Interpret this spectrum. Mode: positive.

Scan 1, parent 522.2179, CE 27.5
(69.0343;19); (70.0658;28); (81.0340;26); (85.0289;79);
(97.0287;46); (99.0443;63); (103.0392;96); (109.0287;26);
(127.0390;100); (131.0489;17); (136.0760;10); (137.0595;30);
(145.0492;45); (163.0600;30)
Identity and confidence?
The ion is C22H36NO13+. Estimated probability 0.99.
Peak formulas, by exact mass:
- 69.0343 C4H5O+
- 81.0340 C5H5O+
- 85.0289 C4H5O2+
- 97.0287 C5H5O2+
- 99.0443 C5H7O2+
- 103.0392 C4H7O3+
- 109.0287 C6H5O2+
- 127.0390 C6H7O3+
- 131.0489 C9H7O+
- 137.0595 C8H9O2+
- 145.0492 C6H9O4+
- 163.0600 C6H11O5+

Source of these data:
Organism listed for the study: Cycas revoluta
Acquired on: Q Exactive
Study: Reference metabolome of Cycas revoluta, several tissues, redundant spectra removed
